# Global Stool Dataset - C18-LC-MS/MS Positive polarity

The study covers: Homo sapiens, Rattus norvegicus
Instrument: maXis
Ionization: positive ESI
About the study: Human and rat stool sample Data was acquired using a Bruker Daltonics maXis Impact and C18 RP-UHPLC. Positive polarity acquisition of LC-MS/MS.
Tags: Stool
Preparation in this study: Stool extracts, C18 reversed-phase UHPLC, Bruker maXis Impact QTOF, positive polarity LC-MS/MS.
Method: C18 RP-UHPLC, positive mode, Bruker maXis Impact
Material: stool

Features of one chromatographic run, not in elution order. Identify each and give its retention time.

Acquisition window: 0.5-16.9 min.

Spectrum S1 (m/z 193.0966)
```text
131.059 9 C8H7N2+ (loss of C2H6O2)
132.068 17
133.075 14 C8H9N2+ (loss of C2H4O2)
135.045 4 C8H7O2+ (loss of C2H6N2)
145.076 12 C9H9N2+ (loss of CH4O2)
146.083 5
147.092 100 C9H11N2+ (loss of CH2O2)
148.097 28
193.096 27 precursor
```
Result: Likely formula C10H12N2O2 ([M+H]+, ion C10H13N2O2+). It comes off at 2.8 min.

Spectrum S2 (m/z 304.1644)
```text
110.071 12 C5H8N3+
115.055 8 C9H7+
117.059 11
120.081 7 C8H10N+
127.051 4 C5H7N2O2+
130.065 19 C9H8N+
130.085 6 C6H12NO2+
131.084 8 C10H11+
132.080 27 C9H10N+
133.083 10
142.064 20 C10H8N+
144.079 51 C10H10N+
144.099 15
145.082 8
146.060 35 C9H8NO+
156.079 9 C11H10N+
158.096 5 C11H12N+
159.091 100 C10H11N2+
160.096 7
170.058 23 C11H8NO+
171.061 6
175.116 5
181.059 5 C8H9N2O3+
188.070 52 C11H10NO2+
189.072 8
205.096 7 C11H13N2O2+ (loss of C5H9NO)
210.147 10 C12H20NO2+ (loss of C4H2N2O)
215.081 5 C12H11N2O2+ (loss of C4H11NO)
225.097 6
228.158 7
229.048 5
246.170 8
253.115 4
287.139 10 C16H19N2O3+ (loss of NH3)
288.141 6
302.095 4
```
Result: Likely formula C16H21N3O3 ([M+H]+, ion C16H22N3O3+). Likely class: Carboxylic acids and derivatives. It comes off at 2.8 min.
Possible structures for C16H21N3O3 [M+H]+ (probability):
  tryptophylvaline, CC(C)C(NC(=O)C(N)Cc1c[nH]c2ccccc12)C(=O)O: 0.10
  Val-trp, CC(C)C(N)C(=O)NC(Cc1c[nH]c2ccccc12)C(=O)O: 0.08
  something else: 0.82

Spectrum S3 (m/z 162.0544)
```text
48.962 6
75.883 5
89.047 7
90.040 5
95.057 6
100.019 5
107.053 6
107.073 10
115.053 7
116.049 100 C8H6N+ (loss of CH2O2)
117.055 9
120.071 6
126.052 7
132.040 6
133.050 11
134.060 11 C8H8NO+ (loss of CO)
135.059 8
136.082 6
138.036 6
139.982 5
143.058 5
143.872 5
144.045 74 C9H6NO+ (loss of H2O)
144.087 6
145.045 15
145.084 6
146.060 6
147.073 5
149.156 5
152.967 7
153.023 5
153.070 5
154.039 6
158.096 6
162.053 71 precursor
```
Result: Likely formula C9H7NO2 ([M+H]+, ion C9H8NO2+). It comes off at 2.9 min.
Possible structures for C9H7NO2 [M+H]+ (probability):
  2,8-Quinolinediol, O=c1ccc2cccc(O)c2[nH]1: 0.11
  Quinoline-4,8-diol, Oc1ccnc2c(O)cccc12: 0.05
  3-hydroxy-1H-quinolin-2-one, O=c1[nH]c2ccccc2cc1O: 0.04
  something else: 0.80

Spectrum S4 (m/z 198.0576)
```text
108.044 73 C6H6NO+ (loss of C3H6OS)
109.051 100
110.056 11
141.024 32
156.046 24 C7H10NOS+ (loss of C2H2O)
177.041 5
```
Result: Composition C9H12NO2S+; not identified further. It comes off at 2.8 min.

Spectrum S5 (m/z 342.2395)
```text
183.148 5 C10H19N2O+
185.166 6 C10H21N2O+
199.181 100 C11H23N2O+
200.184 9
227.176 6 C12H23N2O2+
229.156 29
231.171 19
```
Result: Likely formula C17H31N3O4 ([M+H]+, ion C17H32N3O4+). It comes off at 3.6 min.

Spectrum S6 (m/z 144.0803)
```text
70.002 8
90.045 6
90.890 5
91.053 9 C7H7+ (loss of C3H3N)
99.004 6
101.042 7
102.046 7
103.050 6
104.052 7
105.057 6
113.967 6
115.054 87 C9H7+ (loss of CH3N)
116.056 28
117.058 68
117.095 6
118.069 5
125.061 5
126.045 16
127.055 21 C10H7+ (loss of NH3)
128.050 7 C9H6N+ (loss of CH4)
129.057 11
130.064 10 C9H8N+ (loss of CH2)
134.060 7
141.056 5
142.063 16
144.079 100 precursor
```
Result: Composition C10H10N+; not identified further. Likely class: Indoles and derivatives. Possibly formed in the source. It comes off at 1.2 min.

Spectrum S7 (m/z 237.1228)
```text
96.046 5
103.054 13 C8H7+
107.048 5 C7H7O+
110.068 6
114.056 7 C5H8NO2+
119.071 8 C5H11O3+
120.080 100 C8H10N+
121.084 14
129.103 6 C6H13N2O+
130.066 8 C9H8N+
131.046 7 C4H7N2O3+
132.082 6 C9H10N+
133.077 5 C8H9N2+
134.095 6 C9H12N+
138.052 5
140.044 4
143.072 6
146.059 8 C9H8NO+ (loss of C3H9NO2)
147.108 5
148.076 6 C9H10NO+ (loss of C3H7NO2)
148.110 8 C10H14N+ (loss of C2H3NO3)
150.057 6
154.065 5 C11H8N+ (loss of CH9NO3)
162.088 5
163.104 6
164.070 5 C9H10NO2+ (loss of C3H7NO)
166.087 16 C9H12NO2+ (loss of C3H5NO)
170.071 4
176.105 6 C11H14NO+ (loss of CH3NO2)
180.061 5
191.079 5 C10H11N2O2+ (loss of C2H6O)
192.101 6 C11H14NO2+ (loss of CH3NO)
193.128 6
218.117 5
224.123 4
237.124 5 precursor
```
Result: Likely formula C12H16N2O3 ([M+H]+, ion C12H17N2O3+). It comes off at 1.0 min.
Possible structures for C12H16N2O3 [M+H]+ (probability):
  beta-Ala-Phe, NCCC(=O)NC(Cc1ccccc1)C(=O)O: 0.25
  Ala-phe, CC(N)C(=O)NC(Cc1ccccc1)C(=O)O: 0.04
  something else: 0.71

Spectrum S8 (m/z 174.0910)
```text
91.056 3
92.053 5
93.058 4
94.068 4
103.053 5 C8H7+ (loss of C3H5NO)
106.068 5
107.072 27
115.050 6
118.065 7 C8H8N+ (loss of C3H4O)
120.080 11 C8H10N+ (loss of C3H2O)
127.072 3
128.055 3
129.061 3
130.064 12 C9H8N+ (loss of C2H4O)
131.071 17
132.081 14 C9H10N+ (loss of C2H2O)
133.057 2
136.073 4
138.001 3
142.063 4 C10H8N+ (loss of CH4O)
144.080 51 C10H10N+ (loss of CH2O)
145.085 6
146.058 3 C9H8NO+ (loss of C2H4)
146.096 10 C10H12N+ (loss of CO)
148.073 6
148.113 2
151.104 3
156.013 3
156.083 3
156.135 6
158.060 5 C10H8NO+ (loss of CH4)
159.067 3
160.071 5
167.029 3
170.102 3
174.091 100 precursor
```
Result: Composition C11H12NO+; not identified further. It comes off at 0.7 min.
Possible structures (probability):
  C[n+]1cccc(Cc2ccco2)c1 as [M]+ (in silico): 0.06
  5-(furan-2-ylmethyl)-2-methylpyridine, Cc1ccc(Cc2ccco2)cn1 as [M+H]+: 0.04
  something else: 0.90

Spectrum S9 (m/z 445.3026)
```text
185.164 12 C10H21N2O+
199.181 100 C11H23N2O+
200.183 10
201.123 9 C9H17N2O3+
213.159 6 C11H21N2O2+
219.134 27 C9H19N2O4+
227.176 50 C12H23N2O2+
228.178 6
```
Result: Likely formula C21H40N4O6 ([M+H]+, ion C21H41N4O6+). It comes off at 3.2 min.

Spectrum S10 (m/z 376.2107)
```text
91.054 12 C7H7+
98.059 8 C5H8NO+
103.053 6 C8H7+
110.070 8
110.097 11 C7H12N+
116.070 7 C5H10NO2+
119.048 18 C8H7O+
120.080 45 C8H10N+
126.056 6 C6H8NO2+
129.103 13
130.064 8 C9H8N+
130.085 7 C6H12NO2+
132.080 8 C9H10N+
137.060 32 C8H9O2+
138.090 52 C8H12NO+
152.110 8
156.101 59 C8H14NO2+
159.092 13
163.074 6 C10H11O2+
173.126 6
185.093 17
194.153 49 C12H20NO+
195.156 12
197.128 6
212.163 14 C12H22NO2+
217.096 8
235.105 10
239.146 6
244.163 9
263.142 15 C19H19O+
279.167 7
304.156 8 C17H22NO4+ (loss of C4H8O)
320.148 6 C17H22NO5+ (loss of C4H8)
321.144 6
374.166 9
376.212 100 precursor
```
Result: Composition C21H30NO5+; not identified further. Likely class: Hydroxy acids and derivatives. It comes off at 3.0 min.

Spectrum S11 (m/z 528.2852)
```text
116.070 11 C5H10NO2+
136.076 5 C8H10NO+
175.089 10 C7H15N2OS+
203.085 10
213.123 100 C10H17N2O3+
214.126 14
```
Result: Composition C24H42N5O6S+; not identified further. Likely class: Polypeptides. It comes off at 3.3 min.
